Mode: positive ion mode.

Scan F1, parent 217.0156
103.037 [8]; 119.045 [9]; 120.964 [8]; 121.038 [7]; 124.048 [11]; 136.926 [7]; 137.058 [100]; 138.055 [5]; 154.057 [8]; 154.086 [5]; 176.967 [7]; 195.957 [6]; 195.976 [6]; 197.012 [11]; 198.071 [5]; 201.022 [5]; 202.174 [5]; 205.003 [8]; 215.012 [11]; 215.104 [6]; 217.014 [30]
Composition C8H9O5S+; not identified further. This ion alone may not settle the call. Retention 25 s.

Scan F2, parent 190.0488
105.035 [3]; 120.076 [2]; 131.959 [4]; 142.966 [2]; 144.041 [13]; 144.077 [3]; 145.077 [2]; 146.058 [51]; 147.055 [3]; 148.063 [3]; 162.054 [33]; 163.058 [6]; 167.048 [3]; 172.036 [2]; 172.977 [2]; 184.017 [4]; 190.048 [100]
Peaks explained: 162.054 C9H8NO2+, 146.058 C9H8NO+. C10H8NO3+; most likely C10H7NO3 as [M+H]+. No structure assigned. Class: Quinolines and derivatives. Retention 120 s.

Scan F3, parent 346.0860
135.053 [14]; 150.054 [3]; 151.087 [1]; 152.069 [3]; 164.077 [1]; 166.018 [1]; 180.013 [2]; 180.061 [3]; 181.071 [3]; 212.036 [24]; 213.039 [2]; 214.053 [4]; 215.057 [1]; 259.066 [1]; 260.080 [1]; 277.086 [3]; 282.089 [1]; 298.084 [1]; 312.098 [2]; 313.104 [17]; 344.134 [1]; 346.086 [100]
C16H16N3O4S+; most likely C16H15N3O4S as [M+H]+. No structure assigned. Class: Benzimidazoles. Retention 134 s.
Possible structures for C16H15N3O4S [M+H]+ (probability): COc1c(C(=O)O)cnc(CSc2nc3ccc(O)cc3[nH]2)c1C (in silico) 0.19; other 0.81

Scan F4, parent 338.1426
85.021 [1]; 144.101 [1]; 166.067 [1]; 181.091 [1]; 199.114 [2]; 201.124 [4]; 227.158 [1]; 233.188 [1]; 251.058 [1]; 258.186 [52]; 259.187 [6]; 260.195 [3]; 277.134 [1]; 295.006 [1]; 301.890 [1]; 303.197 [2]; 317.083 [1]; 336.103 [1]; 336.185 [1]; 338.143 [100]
C17H24NO4S+; most likely C17H23NO4S as [M+H]+. No structure assigned. Class: Morphinans. Retention 146 s.
Possible structures for C17H23NO4S [M+H]+ (probability): CN1CCC23CCCCC2C1Cc1ccc(OS(=O)(=O)O)cc13 (in silico) 0.15; other 0.85

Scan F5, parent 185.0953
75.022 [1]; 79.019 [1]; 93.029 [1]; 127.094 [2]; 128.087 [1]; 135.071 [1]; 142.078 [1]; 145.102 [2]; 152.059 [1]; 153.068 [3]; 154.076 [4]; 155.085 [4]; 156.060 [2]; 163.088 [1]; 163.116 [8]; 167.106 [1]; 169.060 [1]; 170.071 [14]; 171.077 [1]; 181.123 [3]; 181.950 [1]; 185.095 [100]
Composition C13H13O+; not identified further. May be an in-source fragment. Retention 190 s.

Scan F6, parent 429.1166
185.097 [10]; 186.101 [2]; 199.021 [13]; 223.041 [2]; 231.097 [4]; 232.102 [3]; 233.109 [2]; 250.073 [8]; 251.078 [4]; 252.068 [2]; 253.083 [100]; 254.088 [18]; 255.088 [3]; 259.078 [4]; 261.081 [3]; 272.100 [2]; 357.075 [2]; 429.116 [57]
C20H22NaO9+; most likely C20H22O9 as [M+Na]+. No structure assigned. Retention 192 s.
Possible structures for C20H22O9 [M+Na]+ (probability): Naproxen Glucuronide, COc1ccc2cc(C(C)C(=O)OC3OC(C(=O)O)C(O)C(O)C3O)ccc2c1 0.45; COc1ccc2cc(C(C)C(=O)OC3C(C(=O)O)OC(O)C(O)C3O)ccc2c1 0.04; other 0.51

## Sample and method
Source: Homo sapiens
Instrument: maXis
Run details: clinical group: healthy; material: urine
Project: DrugMetabolism
Tags: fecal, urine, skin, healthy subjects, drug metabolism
